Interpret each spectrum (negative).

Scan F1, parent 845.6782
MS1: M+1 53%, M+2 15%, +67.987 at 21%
- 78.9593/13 "O3P-"
- 168.0442/38 "C4H11NO4P-"
- 785.6550/100 "C45H90N2O6P-"
Annotation: [M+HCOO]- of SM 41:1;O2, C46H93N2O6P (rule-based lipid annotation). Observed at 16.1 min. Collision energy 27.5.

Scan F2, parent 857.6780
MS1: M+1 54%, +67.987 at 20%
- 78.9593/14 "O3P-"
- 91.9779/2
- 168.0442/42 "C4H11NO4P-"
- 797.6550/100 "C46H90N2O6P-"
Annotation: Lipid: SM 42:2;O2 (C47H93N2O6P, [M+HCOO]-). Only the total of carbons and double bonds is known. Observed at 15.6 min. Collision energy 27.5.

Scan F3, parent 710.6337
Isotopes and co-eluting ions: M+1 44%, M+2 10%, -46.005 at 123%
- 91.9717/33
- 91.9779/50
- 267.2329/76 "C17H31O2-"
- 364.3574/21 "C24H46NO-"
- 365.3418/41 "C24H45O2-"
- 408.3860/77 "C26H50NO2-"
- 420.3866/79 "C27H50NO2-"
- 543.0615/17
- 664.6286/100 "C42H82NO4-"
Annotation: Ion formula C43H84NO6-; adduct and structure open. Likely class: Sphingolipids. This ion alone may not settle the call. Observed at 15.8 min. Collision energy 27.5.

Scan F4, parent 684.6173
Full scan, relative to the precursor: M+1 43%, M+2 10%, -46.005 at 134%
- 91.9755/20
- 183.0136/7
- 202.2126/7
- 255.2336/15 "C16H31O2-"
- 267.2339/40 "C17H31O2-"
- 338.3441/15 "C22H44NO-"
- 339.3276/48 "C22H43O2-"
- 380.3544/12 "C24H46NO2-"
- 382.3696/65 "C24H48NO2-"
- 385.6621/7
- 394.3699/75 "C25H48NO2-"
- 431.8272/9
- 602.5870/11 "C40H76NO2-"
- 638.6093/100 "C40H80NO4-"
Annotation: Ion formula C41H82NO6-; adduct and structure open. Likely class: Sphingolipids. Observed at 15.9 min. Collision energy 27.5.

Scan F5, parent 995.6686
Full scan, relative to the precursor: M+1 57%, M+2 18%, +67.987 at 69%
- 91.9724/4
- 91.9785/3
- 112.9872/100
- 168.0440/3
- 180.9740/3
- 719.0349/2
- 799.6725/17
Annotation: Not annotated. Observed at 16.7 min. Collision energy 27.5.

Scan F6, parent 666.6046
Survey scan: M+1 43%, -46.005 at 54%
- 91.9758/27
- 152.9973/11
- 237.2239/18 "C16H29O-"
- 241.2172/42 "C15H29O2-"
- 263.2392/20 "C18H31O-"
- 321.3156/13 "C22H41O-"
- 338.3438/15 "C22H44NO-"
- 339.3283/17 "C22H43O2-"
- 364.3587/73 "C24H46NO-"
- 366.1928/9
- 380.3541/15 "C24H46NO2-"
- 588.5779/10 "C39H74NO2-"
- 590.5927/21 "C39H76NO2-"
- 620.5972/100 "C40H78NO3-"
Annotation: Ion formula C41H80NO5-; adduct and structure open. Observed at 16.7 min. Collision energy 27.5.

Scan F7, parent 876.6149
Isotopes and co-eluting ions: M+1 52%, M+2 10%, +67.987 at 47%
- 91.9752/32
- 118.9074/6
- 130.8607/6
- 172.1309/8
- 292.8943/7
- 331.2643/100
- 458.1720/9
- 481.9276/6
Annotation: Unassigned. Observed at 16.2 min. Collision energy 27.5.

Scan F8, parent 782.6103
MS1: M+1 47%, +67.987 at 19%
- 59.0138/6 "C2H3O2-"
- 91.1264/6
- 91.9744/23
- 234.2287/7
- 239.1798/7
- 298.1824/7 "C19H24NO2-"
- 305.2489/100 "C20H33O2-"
- 333.2791/52 "C22H37O2-"
- 387.1019/7
- 494.3615/11 "C25H53NO6P-"
Annotation: C45H85NO7P-; most likely C45H86NO7P as [M-H]-. No structure assigned. Likely class: Glycerophospholipids. Observed at 15.8 min. Collision energy 27.5.

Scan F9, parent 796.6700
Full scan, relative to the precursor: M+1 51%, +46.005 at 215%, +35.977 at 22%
- 59.0137/97 "C2H3O2-"
- 71.0139/55 "C3H3O2-"
- 89.0250/100 "C3H5O3-"
- 91.9774/15
- 101.0255/69 "C4H5O3-"
- 113.0260/33
- 119.0364/58 "C4H7O4-"
- 263.2381/9 "C18H31O-"
- 352.3578/13 "C23H46NO-"
- 353.3429/15 "C23H45O2-"
- 378.3747/30 "C25H48NO-"
- 394.3666/9
- 604.6071/8 "C40H78NO2-"
- 634.6154/69 "C41H80NO3-"
Annotation: Lipid HexCer 41:1;O2 (C47H91NO8, [M-H]-); chains and positions are not fixed. Observed at 16.2 min. Collision energy 27.5.

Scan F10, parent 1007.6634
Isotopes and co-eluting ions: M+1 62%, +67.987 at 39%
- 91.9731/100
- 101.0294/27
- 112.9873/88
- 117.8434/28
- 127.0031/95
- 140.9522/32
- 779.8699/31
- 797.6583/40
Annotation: Unassigned. Observed at 14.8 min. Collision energy 27.5.

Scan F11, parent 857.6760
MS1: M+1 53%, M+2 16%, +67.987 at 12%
- 78.9594/14 "O3P-"
- 91.9763/5
- 168.0441/51 "C4H11NO4P-"
- 797.6548/100 "C46H90N2O6P-"
Annotation: Lipid SM 42:2;O2 (C47H93N2O6P, [M+HCOO]-); chains and positions are not fixed. Observed at 14.9 min. Collision energy 27.5.

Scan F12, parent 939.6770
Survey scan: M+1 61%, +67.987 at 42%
- 91.9745/35
- 101.0280/7
- 106.1227/7
- 126.9361/7
- 127.0026/100 "C3H4NaO4-"
- 131.0760/7
- 142.1681/9
- 177.1202/8
- 283.7943/8
- 451.4952/9
- 535.6925/8
- 675.9982/8
- 797.6547/25
- 899.4806/10
Annotation: Ion formula C50H97N2NaO10P-; adduct and structure open. This ion alone may not settle the call. Observed at 14.8 min. Collision energy 27.5.

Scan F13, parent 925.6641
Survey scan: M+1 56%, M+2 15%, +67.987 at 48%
- 91.9748/3
- 112.9870/100 "C2H2NaO4-"
- 168.0440/3
- 797.6555/15
Annotation: Ion formula C49H95N2NaO10P-; adduct and structure open. This ion alone may not settle the call. Observed at 14.7 min. Collision energy 27.5.

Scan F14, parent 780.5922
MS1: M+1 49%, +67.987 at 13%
- 259.2431/8 "C19H31-"
- 279.2321/7 "C18H31O2-"
- 303.2330/100 "C20H31O2-"
- 476.3511/5 "C25H51NO5P-"
- 494.3615/14 "C25H53NO6P-"
- 780.5977/2 "C45H83NO7P- precursor"
Annotation: Ion formula C45H83NO7P-; adduct and structure open. Likely class: Glycerophospholipids. Observed at 15.0 min. Collision energy 27.5.

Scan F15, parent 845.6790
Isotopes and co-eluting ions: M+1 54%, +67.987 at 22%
- 78.9593/7 "O3P-"
- 79.0736/3
- 91.9728/5
- 133.8517/3
- 168.0441/37 "C4H11NO4P-"
- 532.7556/4
- 785.5444/3
- 785.6542/100 "C45H90N2O6P-"
Annotation: Level 3: SM 41:1;O2 | C46H93N2O6P | [M+HCOO]-. Only the total of carbons and double bonds is known. Observed at 15.7 min. Collision energy 27.5.

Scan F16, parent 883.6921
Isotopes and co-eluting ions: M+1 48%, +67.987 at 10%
- 78.9595/12 "O3P-"
- 91.9725/27
- 91.9785/32
- 168.0441/44 "C4H11NO4P-"
- 823.6717/100 "C48H92N2O6P-"
Annotation: SM 44:3;O2, C49H95N2O6P, [M+HCOO]-; sphingomyelin by its class-specific fragments. Observed at 15.2 min. Collision energy 27.5.

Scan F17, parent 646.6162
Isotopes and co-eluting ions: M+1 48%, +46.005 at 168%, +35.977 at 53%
- 91.9738/4
- 237.2228/35 "C16H29O-"
- 239.2392/2
- 263.2378/24 "C18H31O-"
- 266.2491/4 "C17H32NO-"
- 347.3318/26 "C24H43O-"
- 364.3585/21 "C24H46NO-"
- 365.3423/16 "C24H45O2-"
- 390.3745/100 "C26H48NO-"
- 406.3686/16 "C26H48NO2-"
- 598.5933/11 "C41H76NO-"
- 614.5877/12 "C41H76NO2-"
- 616.6033/15 "C41H78NO2-"
- 646.6147/39 "C42H80NO3- precursor"
Annotation: Ion formula C42H80NO3-; adduct and structure open. Likely class: Sphingolipids. Observed at 16.5 min. Collision energy 27.5.

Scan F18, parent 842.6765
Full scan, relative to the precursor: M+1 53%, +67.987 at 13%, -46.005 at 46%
- 59.0138/41 "C2H3O2-"
- 71.0140/40 "C3H3O2-"
- 89.0250/72 "C3H5O3-"
- 91.9729/10
- 91.9787/9
- 101.0254/48 "C4H5O3-"
- 113.0262/25
- 119.0363/35 "C4H7O4-"
- 143.0357/7 "C6H7O4-"
- 179.0576/7 "C6H11O6-"
- 353.3420/7 "C23H45O2-"
- 378.3756/13 "C25H48NO-"
- 634.6159/100 "C41H80NO3-"
- 796.6664/11 "C47H90NO8-"
Annotation: Ion formula C48H92NO10-; adduct and structure open. Observed at 16.2 min. Collision energy 27.5.

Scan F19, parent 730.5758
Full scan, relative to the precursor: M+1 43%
- 91.9709/3
- 91.9771/12
- 281.2487/100 "C18H33O2-"
- 448.3237/2
- 466.3306/8 "C23H49NO6P-"
- 730.5800/4 "C41H81NO7P- precursor"
Annotation: C41H81NO7P-; most likely C41H82NO7P as [M-H]-. No structure assigned. Likely class: Glycerophospholipids. Observed at 14.9 min. Collision energy 27.5.

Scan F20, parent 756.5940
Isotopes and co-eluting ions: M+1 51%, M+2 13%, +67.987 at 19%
- 279.2332/100 "C18H31O2-"
- 476.3507/4
- 494.3619/7 "C25H53NO6P-"
- 756.5918/3 "C43H83NO7P- precursor"
Annotation: C43H83NO7P-; most likely C43H84NO7P as [M-H]-. No structure assigned. Likely class: Glycerophospholipids. Observed at 15.4 min. Collision energy 27.5.

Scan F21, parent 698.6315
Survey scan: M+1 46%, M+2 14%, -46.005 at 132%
- 91.9723/23
- 91.9786/19
- 107.8643/7
- 255.2323/8 "C16H31O2-"
- 267.2338/47 "C17H31O2-"
- 352.3602/14 "C23H46NO-"
- 353.3435/35 "C23H45O2-"
- 359.1271/7
- 387.9190/8
- 394.3691/17 "C25H48NO2-"
- 396.3856/86 "C25H50NO2-"
- 408.3854/57 "C26H50NO2-"
- 616.6070/11 "C41H78NO2-"
- 652.6252/100 "C41H82NO4-"
Annotation: Ion formula C42H84NO6-; adduct and structure open. Likely class: Sphingolipids. Observed at 16.7 min. Collision energy 27.5.

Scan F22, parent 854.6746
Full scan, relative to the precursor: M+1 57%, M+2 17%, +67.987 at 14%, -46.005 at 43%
- 71.0139/36 "C3H3O2-"
- 89.0251/69 "C3H5O3-"
- 91.9763/9
- 101.0255/51 "C4H5O3-"
- 113.0260/24
- 119.0364/40 "C4H7O4-"
- 143.0359/6 "C6H7O4-"
- 161.0466/6 "C6H9O5-"
- 179.0577/8 "C6H11O6-"
- 364.3584/7 "C24H46NO-"
- 365.3410/9
- 390.3743/16 "C26H48NO-"
- 646.6149/100 "C42H80NO3-"
- 808.6654/10 "C48H90NO8-"
Annotation: Ion formula C49H92NO10-; adduct and structure open. Observed at 15.3 min. Collision energy 27.5.

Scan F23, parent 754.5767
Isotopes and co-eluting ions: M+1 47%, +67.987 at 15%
- 91.9750/3
- 279.2330/100 "C18H31O2-"
- 474.3368/4
- 492.3440/7
- 754.5738/2 "C43H81NO7P- precursor"
Annotation: Lipid PE O-38:3 (C43H82NO7P, [M-H]-); chains and positions are not fixed. Observed at 15.0 min. Collision energy 27.5.

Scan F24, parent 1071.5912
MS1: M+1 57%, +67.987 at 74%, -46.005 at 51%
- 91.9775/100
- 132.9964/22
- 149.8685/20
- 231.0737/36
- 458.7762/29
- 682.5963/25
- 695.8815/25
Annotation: Not annotated. Observed at 14.8 min. Collision energy 27.5.

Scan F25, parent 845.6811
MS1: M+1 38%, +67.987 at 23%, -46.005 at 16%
- 78.9594/15 "O3P-"
- 91.9715/8
- 91.9777/15
- 125.8956/4
- 168.0441/40 "C4H11NO4P-"
- 248.0627/6
- 533.0200/5
- 644.9252/5
- 785.6544/100 "C45H90N2O6P-"
Annotation: Ion formula C47H94N2O8P-; adduct and structure open. Likely class: Sphingolipids. Observed at 16.5 min. Collision energy 27.5.

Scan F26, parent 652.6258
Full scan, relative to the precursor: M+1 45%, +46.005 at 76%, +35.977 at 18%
- 91.9765/21
- 255.2329/21 "C16H31O2-"
- 267.2330/73 "C17H31O2-"
- 284.2610/4 "C17H34NO2-"
- 335.3344/5 "C23H43O-"
- 352.3577/31 "C23H46NO-"
- 353.3436/46 "C23H45O2-"
- 378.3741/19 "C25H48NO-"
- 394.3696/19 "C25H48NO2-"
- 396.3844/100 "C25H50NO2-"
- 408.3853/76 "C26H50NO2-"
- 616.6061/17 "C41H78NO2-"
- 626.0254/4
- 652.6263/48 "C41H82NO4- precursor"
Annotation: Ion formula C41H82NO4-; adduct and structure open. Likely class: Sphingolipids. Observed at 16.7 min. Collision energy 27.5.

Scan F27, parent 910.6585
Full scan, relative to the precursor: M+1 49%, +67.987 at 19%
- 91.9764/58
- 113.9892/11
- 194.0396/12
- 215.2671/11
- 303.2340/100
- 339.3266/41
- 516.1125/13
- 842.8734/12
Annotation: Not annotated. Observed at 15.5 min. Collision energy 27.5.

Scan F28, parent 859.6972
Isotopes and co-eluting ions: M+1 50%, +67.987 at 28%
- 61.9883/12
- 78.9594/12 "O3P-"
- 91.9721/10
- 91.9781/16
- 168.0290/6
- 168.0440/38 "C4H11NO4P-"
- 463.6856/6
- 471.9568/8
- 606.3555/8
- 735.3760/7
- 752.2958/7
- 799.6715/100 "C46H92N2O6P-"
- 840.3768/8
Annotation: Ion formula C48H96N2O8P-; adduct and structure open. Observed at 16.4 min. Collision energy 27.5.

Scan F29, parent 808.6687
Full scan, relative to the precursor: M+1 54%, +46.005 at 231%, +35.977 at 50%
- 59.0137/85 "C2H3O2-"
- 71.0139/62 "C3H3O2-"
- 85.0302/10 "C4H5O2-"
- 89.0252/100 "C3H5O3-"
- 101.0256/74 "C4H5O3-"
- 113.0259/36
- 119.0365/48 "C4H7O4-"
- 237.2227/13 "C16H29O-"
- 263.2380/10 "C18H31O-"
- 364.3586/10 "C24H46NO-"
- 365.3422/11 "C24H45O2-"
- 390.3749/30 "C26H48NO-"
- 616.6041/12 "C41H78NO2-"
- 646.6146/80 "C42H80NO3-"
Annotation: C48H90NO8-; most likely C48H91NO8 as [M-H]-. No structure assigned. Observed at 15.3 min. Collision energy 27.5.

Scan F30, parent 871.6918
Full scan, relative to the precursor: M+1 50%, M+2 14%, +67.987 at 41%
- 76.9195/3
- 78.9595/11 "O3P-"
- 91.9714/5
- 91.9776/17
- 168.0441/46 "C4H11NO4P-"
- 216.0211/3
- 279.2341/8 "C18H31O2-"
- 730.1810/3
- 797.6543/100 "C46H90N2O6P-"
Annotation: C49H96N2O8P-; most likely C47H93N2O6P as [M+CH3COO]-. No structure assigned. Likely class: Sphingolipids. Observed at 14.8 min. Collision energy 27.5.

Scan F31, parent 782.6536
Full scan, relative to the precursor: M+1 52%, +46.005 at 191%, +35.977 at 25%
- 59.0137/85 "C2H3O2-"
- 71.0140/54 "C3H3O2-"
- 85.0303/6 "C4H5O2-"
- 89.0252/100 "C3H5O3-"
- 91.9740/24
- 101.0256/71 "C4H5O3-"
- 113.0258/37 "C5H5O3-"
- 119.0363/44 "C4H7O4-"
- 179.0558/7 "C6H11O6-"
- 237.2235/7 "C16H29O-"
- 339.3273/11 "C22H43O2-"
- 364.3591/34 "C24H46NO-"
- 590.5881/8 "C39H76NO2-"
- 620.5993/73 "C40H78NO3-"
Annotation: Lipid HexCer 40:1;O2 (C46H89NO8, [M-H]-); chains and positions are not fixed. Observed at 15.5 min. Collision energy 27.5.

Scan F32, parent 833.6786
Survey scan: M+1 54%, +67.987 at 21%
- 78.9594/11 "O3P-"
- 85.9658/7
- 91.9754/36
- 148.1244/8
- 168.0441/37 "C4H11NO4P-"
- 543.8561/9
- 773.6540/100 "C44H90N2O6P-"
Annotation: sphingomyelin; SM 40:0;O2; C45H93N2O6P; [M+HCOO]-. Observed at 15.8 min. Collision energy 27.5.

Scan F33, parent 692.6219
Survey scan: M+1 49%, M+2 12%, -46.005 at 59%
- 91.9746/10
- 237.2225/23 "C16H29O-"
- 263.2385/15 "C18H31O-"
- 316.3793/4
- 347.3317/15 "C24H43O-"
- 364.3593/20 "C24H46NO-"
- 365.3442/16 "C24H45O2-"
- 390.3742/59 "C26H48NO-"
- 406.3694/10 "C26H48NO2-"
- 598.5930/5 "C41H76NO-"
- 614.5927/6 "C41H76NO2-"
- 616.6033/14 "C41H78NO2-"
- 646.6149/100 "C42H80NO3-"
- 646.7239/5
Annotation: Ion formula C43H82NO5-; adduct and structure open. Likely class: Sphingolipids. Observed at 16.5 min. Collision energy 27.5.

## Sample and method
Source: Mus musculus
Mass spectrometer: Thermo Q Exactive Orbitrap
Treatment: dimethyl fumarate
Medium: control diet
Material: blood plasma
Sample metadata: chromatography: Reversed phase; Thermo Acclaim C30 (150 x 2.1mm,3um); diet: ctrl; sample source: Plasma
Dataset: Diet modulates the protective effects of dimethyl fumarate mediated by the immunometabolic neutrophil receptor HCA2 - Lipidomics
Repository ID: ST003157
